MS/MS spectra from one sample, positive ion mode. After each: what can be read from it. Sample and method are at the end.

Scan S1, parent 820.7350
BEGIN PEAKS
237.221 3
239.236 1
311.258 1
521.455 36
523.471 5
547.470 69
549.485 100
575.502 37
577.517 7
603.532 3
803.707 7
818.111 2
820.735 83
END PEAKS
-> Fragments: 575.502 C37H67O4+, 549.485 C35H65O4+, 547.470 C35H63O4+. Lipid: TG 48:2 (C51H94O6, [M+NH4]+). Observed at 10.1 min.

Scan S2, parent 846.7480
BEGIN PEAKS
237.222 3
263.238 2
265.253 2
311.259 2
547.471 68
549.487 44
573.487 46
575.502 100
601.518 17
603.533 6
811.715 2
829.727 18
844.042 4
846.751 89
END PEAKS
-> Fragments: 829.727 C53H97O6+, 601.518 C39H69O4+, 575.502 C37H67O4+, 573.487 C37H65O4+, 549.487 C35H65O4+, 547.471 C35H63O4+. Level 3: TG 50:3 | C53H96O6 | [M+NH4]+. Observed at 10.1 min.

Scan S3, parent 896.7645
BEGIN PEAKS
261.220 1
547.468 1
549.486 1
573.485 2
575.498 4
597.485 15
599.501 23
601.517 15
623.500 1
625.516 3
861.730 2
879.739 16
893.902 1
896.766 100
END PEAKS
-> Main product ions: 879.739 C57H99O6+, 599.501 C39H67O4+. [M+NH4]+ of TG 54:6, C57H98O6 (rule-based lipid annotation). Sum composition; the individual chains are not resolved. Observed at 10.1 min.

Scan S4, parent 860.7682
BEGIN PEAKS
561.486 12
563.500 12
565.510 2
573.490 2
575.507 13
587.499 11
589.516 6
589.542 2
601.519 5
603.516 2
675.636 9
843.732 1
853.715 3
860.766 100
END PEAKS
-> Fragments: 589.516 C38H69O4+, 575.507 C37H67O4+, 563.500 C36H67O4+, 561.486 C36H65O4+. [M+NH4]+ of TG 51:3, C54H98O6 (rule-based lipid annotation). Observed at 10.3 min.

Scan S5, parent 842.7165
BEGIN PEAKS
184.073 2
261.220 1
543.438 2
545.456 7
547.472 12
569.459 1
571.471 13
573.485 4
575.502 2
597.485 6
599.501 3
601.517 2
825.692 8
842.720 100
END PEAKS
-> Fragment formulas: 825.692 C53H93O6+, 571.471 C37H63O4+, 547.472 C35H63O4+, 545.456 C35H61O4+. [M+NH4]+ of TG 50:5, C53H92O6 (rule-based lipid annotation). Observed at 9.8 min.

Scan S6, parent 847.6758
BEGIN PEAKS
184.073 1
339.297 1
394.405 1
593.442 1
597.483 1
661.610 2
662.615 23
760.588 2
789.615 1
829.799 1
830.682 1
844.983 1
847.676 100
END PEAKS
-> Tentative composition C53H92NaO6+. Observed at 9.8 min.

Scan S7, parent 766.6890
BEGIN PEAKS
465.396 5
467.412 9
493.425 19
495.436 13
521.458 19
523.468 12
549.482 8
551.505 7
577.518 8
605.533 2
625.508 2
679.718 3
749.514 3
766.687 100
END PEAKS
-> Peaks explained: 577.518 C37H69O4+, 521.458 C33H61O4+, 493.425 C31H57O4+, 467.412 C29H55O4+. Lipid: TG 44:1 (C47H88O6, [M+NH4]+). Observed at 9.9 min.

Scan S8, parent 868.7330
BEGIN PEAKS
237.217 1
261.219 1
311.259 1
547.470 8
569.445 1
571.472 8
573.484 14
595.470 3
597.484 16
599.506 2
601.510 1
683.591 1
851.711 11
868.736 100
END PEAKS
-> Level 3: TG 52:6 | C55H94O6 | [M+NH4]+. Only the total of carbons and double bonds is known. Observed at 9.8 min.

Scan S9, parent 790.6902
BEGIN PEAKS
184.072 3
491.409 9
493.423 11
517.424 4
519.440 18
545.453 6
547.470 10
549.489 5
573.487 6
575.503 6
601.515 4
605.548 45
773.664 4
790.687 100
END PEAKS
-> Assigned ions: 605.548 C39H73O4+, 519.440 C33H59O4+, 493.423 C31H57O4+. triacylglycerol; TG 46:3; C49H88O6; [M+NH4]+. Sum composition; the individual chains are not resolved. Observed at 9.6 min.

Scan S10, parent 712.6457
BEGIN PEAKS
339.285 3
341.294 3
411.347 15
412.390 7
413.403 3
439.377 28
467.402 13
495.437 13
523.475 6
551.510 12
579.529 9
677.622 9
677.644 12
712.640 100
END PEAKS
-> Assigned ions: 523.475 C33H63O4+, 439.377 C27H51O4+, 411.347 C25H47O4+. Lipid: TG 40:0 (C43H82O6, [M+NH4]+). Observed at 9.5 min.

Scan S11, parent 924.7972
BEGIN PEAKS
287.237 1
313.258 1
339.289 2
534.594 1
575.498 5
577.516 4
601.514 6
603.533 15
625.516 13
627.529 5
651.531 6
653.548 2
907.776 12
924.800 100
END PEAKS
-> Lipid: TG 56:6 (C59H102O6, [M+NH4]+). Only the total of carbons and double bonds is known. Observed at 10.3 min.

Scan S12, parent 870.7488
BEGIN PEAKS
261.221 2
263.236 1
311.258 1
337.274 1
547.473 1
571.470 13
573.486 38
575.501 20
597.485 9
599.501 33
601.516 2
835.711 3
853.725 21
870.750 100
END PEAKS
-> Assigned ions: 853.725 C55H97O6+, 599.501 C39H67O4+, 597.485 C39H65O4+, 575.501 C37H67O4+, 573.486 C37H65O4+, 571.470 C37H63O4+. Level 3: TG 52:5 | C55H96O6 | [M+NH4]+. Observed at 10.0 min.

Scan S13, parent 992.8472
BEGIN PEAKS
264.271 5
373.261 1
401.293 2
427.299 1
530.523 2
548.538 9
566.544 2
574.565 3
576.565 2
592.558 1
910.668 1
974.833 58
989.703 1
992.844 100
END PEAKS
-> Fragments: 974.833 C60H112NO8+, 548.538 C36H70NO2+. Ion C60H114NO9+, likely [M+H]+ of C60H113NO9; structure open. Class: Sphingolipids. Observed at 9.4 min.
Structure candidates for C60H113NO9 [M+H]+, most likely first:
0.09 CCCCCCCCC=CCCCCCCCC(=O)OCC1OC(OCC(NC(=O)CCCCCCCCCCCCCCCCC)C(O)C=CCCCCCCCCCCCCC)C(O)C(O)C1O (in silico)
0.06 CCCCCCC=CCCCCCCCCCC(=O)OC1C(OCC(NC(=O)CCCCCCCCCCCCCCCCC)C(O)C=CCCCCCCCCCCCCC)OC(CO)C(O)C1O (in silico)
0.85 other

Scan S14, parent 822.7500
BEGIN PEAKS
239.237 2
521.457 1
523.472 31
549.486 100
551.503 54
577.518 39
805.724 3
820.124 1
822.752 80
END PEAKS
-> Assigned ions: 577.518 C37H69O4+, 551.503 C35H67O4+, 549.486 C35H65O4+, 523.472 C33H63O4+. Level 3: TG 48:1 | C51H96O6 | [M+NH4]+. Observed at 10.3 min.

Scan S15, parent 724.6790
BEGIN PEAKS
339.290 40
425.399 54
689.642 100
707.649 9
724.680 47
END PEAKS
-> Ion C45H90NO5+, likely [M+NH4]+ of C45H86O5; structure open. Class: Glycerolipids. Observed at 9.6 min.

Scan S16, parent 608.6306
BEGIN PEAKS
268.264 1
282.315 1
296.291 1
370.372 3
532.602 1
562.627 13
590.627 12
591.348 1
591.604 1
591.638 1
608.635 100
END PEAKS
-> Fragments: 591.604 C40H79O2+, 590.627 C40H80NO+, 562.627 C39H80N+. Ion formula C40H82NO2+; adduct and structure open. Observed at 9.9 min.

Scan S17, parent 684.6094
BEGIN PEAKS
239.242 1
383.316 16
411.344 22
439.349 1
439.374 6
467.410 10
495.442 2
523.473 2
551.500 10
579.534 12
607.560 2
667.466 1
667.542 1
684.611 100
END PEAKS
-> Main product ions: 579.534 C37H71O4+, 551.500 C35H67O4+, 523.473 C33H63O4+, 495.442 C31H59O4+, 467.410 C29H55O4+, 383.316 C23H43O4+. Lipid: TG 38:0 (C41H78O6, [M+NH4]+). Observed at 9.2 min.

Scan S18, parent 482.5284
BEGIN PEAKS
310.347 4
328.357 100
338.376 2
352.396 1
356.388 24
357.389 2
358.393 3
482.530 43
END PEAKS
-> Ion formula C32H68NO+; adduct and structure open. Observed at 10.4 min.

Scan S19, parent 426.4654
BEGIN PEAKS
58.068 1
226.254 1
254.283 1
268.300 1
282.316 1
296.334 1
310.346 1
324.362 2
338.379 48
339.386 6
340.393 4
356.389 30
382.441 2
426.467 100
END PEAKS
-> Main product ions: 356.389 C23H50NO+, 340.393 C23H50N+, 338.379 C23H48N+. Ion formula C28H60NO+; adduct and structure open. Observed at 9.4 min.

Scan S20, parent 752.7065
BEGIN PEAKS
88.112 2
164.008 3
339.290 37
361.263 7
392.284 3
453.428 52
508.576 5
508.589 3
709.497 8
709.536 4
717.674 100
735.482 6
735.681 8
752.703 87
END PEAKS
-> Fragment formulas: 717.674 C47H89O4+, 453.428 C29H57O3+, 339.290 C21H39O3+. Fragments are those of a diacylglycerol. Mass fits DG 18:1_26:0, C47H90O5, as [M+NH4]+. Observed at 10.0 min.

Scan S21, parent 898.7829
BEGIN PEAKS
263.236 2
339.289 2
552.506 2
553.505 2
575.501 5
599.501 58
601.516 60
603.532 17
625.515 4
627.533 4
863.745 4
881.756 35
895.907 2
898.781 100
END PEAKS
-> Fragments: 881.756 C57H101O6+, 601.516 C39H69O4+, 599.501 C39H67O4+. Lipid: TG 54:5 (C57H100O6, [M+NH4]+). Observed at 10.3 min.

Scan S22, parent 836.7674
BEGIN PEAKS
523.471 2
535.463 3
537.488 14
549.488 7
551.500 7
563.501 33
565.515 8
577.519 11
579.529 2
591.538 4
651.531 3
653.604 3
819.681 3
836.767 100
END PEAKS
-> Fragments: 577.519 C37H69O4+, 563.501 C36H67O4+, 551.500 C35H67O4+, 537.488 C34H65O4+. Lipid: TG 49:1 (C52H98O6, [M+NH4]+). Observed at 10.5 min.

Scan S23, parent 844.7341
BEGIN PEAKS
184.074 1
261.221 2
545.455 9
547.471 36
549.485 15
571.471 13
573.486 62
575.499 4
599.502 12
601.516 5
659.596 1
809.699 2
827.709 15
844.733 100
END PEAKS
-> Fragments: 573.486 C37H65O4+, 547.471 C35H63O4+. Lipid: TG 50:4 (C53H94O6, [M+NH4]+). Sum composition; the individual chains are not resolved. Observed at 9.9 min.

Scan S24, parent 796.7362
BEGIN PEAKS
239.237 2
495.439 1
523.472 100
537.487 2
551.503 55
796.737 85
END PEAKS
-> Main product ions: 551.503 C35H67O4+, 523.472 C33H63O4+. Level 3: TG 46:0 | C49H94O6 | [M+NH4]+. Observed at 10.3 min.

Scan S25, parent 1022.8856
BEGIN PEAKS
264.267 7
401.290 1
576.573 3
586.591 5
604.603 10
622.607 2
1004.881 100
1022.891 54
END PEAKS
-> Fragments: 1004.881 C62H118NO8+, 604.603 C40H78NO2+, 586.591 C40H76NO+, 264.267 C18H34N+. Ion C62H120NO9+, likely [M+H]+ of C62H119NO9; structure open. Observed at 9.8 min.
Structure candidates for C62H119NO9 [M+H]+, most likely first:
0.20 CCCCCCCCCCCCCC=CC(O)C(COC1OC(CO)C(O)C(O)C1OC(=O)CCCCCCCCCCCCCCC)NC(=O)CCCCCCCCCCCCCCCCCCCCC (in silico)
0.04 CCCCCCCCCCCCCC=CC(O)C(COC1OC(COC(=O)CCCCCCCCCCCCCCC)C(O)C(O)C1O)NC(=O)CCCCCCCCCCCCCCCCCCCCC (in silico)
0.76 other

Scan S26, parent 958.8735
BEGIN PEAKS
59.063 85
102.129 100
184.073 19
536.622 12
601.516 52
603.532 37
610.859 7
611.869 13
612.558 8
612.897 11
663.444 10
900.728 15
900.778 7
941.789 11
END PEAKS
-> Fragments: 612.558 C37H74NO5+, 603.532 C39H71O4+, 601.516 C39H69O4+. Ion formula C61H116NO6+; adduct and structure open. Observed at 10.4 min.

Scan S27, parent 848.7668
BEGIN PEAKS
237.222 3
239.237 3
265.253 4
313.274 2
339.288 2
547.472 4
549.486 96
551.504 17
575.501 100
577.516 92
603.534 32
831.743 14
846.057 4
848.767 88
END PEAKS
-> Fragment formulas: 577.516 C37H69O4+, 575.501 C37H67O4+, 549.486 C35H65O4+. [M+NH4]+ of TG 50:2, C53H98O6 (rule-based lipid annotation). Observed at 10.3 min.

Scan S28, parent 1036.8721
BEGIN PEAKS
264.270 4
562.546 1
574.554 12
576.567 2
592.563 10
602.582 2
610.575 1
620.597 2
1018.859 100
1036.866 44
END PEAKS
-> Fragment formulas: 1018.859 C62H116NO9+, 574.554 C38H72NO2+. Ion C62H118NO10+, likely [M+H]+ of C62H117NO10; structure open. Observed at 9.5 min.
Structure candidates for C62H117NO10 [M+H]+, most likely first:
0.30 CCCCCCC=CCCCCCCCCCC(=O)OC1C(OCC(NC(=O)C(O)CCCCCCCCCCCCCCCCCC)C(O)C=CCCCCCCCCCCCCC)OC(CO)C(O)C1O
0.05 CCCCCCC=CCCCCCCCCCC(=O)OC1C(OCC(NC(=O)C(O)CCCCCCCCCCCCCCCCCCCC)C(O)C=CCCCCCCCCCCC)OC(CO)C(O)C1O
0.65 other

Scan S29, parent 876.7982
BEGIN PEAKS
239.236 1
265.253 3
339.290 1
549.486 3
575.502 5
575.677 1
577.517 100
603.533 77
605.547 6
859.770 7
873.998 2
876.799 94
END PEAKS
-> Level 3: TG 52:2 | C55H102O6 | [M+NH4]+. Observed at 10.5 min.

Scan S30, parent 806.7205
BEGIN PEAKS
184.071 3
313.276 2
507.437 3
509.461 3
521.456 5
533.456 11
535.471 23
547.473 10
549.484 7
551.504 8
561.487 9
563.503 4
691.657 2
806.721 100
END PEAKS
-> triacylglycerol; TG 47:2; C50H92O6; [M+NH4]+. Observed at 10.0 min.

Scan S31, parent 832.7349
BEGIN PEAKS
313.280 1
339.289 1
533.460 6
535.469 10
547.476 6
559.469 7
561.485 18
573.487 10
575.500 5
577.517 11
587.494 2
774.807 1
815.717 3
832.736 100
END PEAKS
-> Fragments: 577.517 C37H69O4+, 561.485 C36H65O4+. Level 3: TG 49:3 | C52H94O6 | [M+NH4]+. Sum composition; the individual chains are not resolved. Observed at 10.0 min.

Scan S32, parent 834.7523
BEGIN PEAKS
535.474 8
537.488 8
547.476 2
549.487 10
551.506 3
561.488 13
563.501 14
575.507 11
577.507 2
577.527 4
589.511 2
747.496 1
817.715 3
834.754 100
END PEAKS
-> Peaks explained: 575.507 C37H67O4+, 563.501 C36H67O4+, 561.488 C36H65O4+, 549.487 C35H65O4+, 537.488 C34H65O4+, 535.474 C34H63O4+. Lipid: TG 49:2 (C52H96O6, [M+NH4]+). Observed at 10.3 min.

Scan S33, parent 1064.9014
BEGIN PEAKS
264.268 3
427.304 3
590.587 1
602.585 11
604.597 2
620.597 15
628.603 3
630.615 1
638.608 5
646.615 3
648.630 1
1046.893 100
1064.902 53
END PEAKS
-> Fragment formulas: 1046.893 C64H120NO9+, 638.608 C40H80NO4+, 620.597 C40H78NO3+, 602.585 C40H76NO2+. Ion C64H122NO10+, likely [M+H]+ of C64H121NO10; structure open. Observed at 9.7 min.
Structure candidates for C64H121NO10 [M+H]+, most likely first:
0.29 CCCCCCC=CCCCCCCCCCC(=O)OC1C(OCC(NC(=O)C(O)CCCCCCCCCCCCCCCCCCCC)C(O)C=CCCCCCCCCCCCCC)OC(CO)C(O)C1O
0.71 other

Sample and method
Organism: Mus musculus
Time: 16 weeks of age
Material: dorsal root ganglia
Strain: C57BL/6
Treatment: control diet
Data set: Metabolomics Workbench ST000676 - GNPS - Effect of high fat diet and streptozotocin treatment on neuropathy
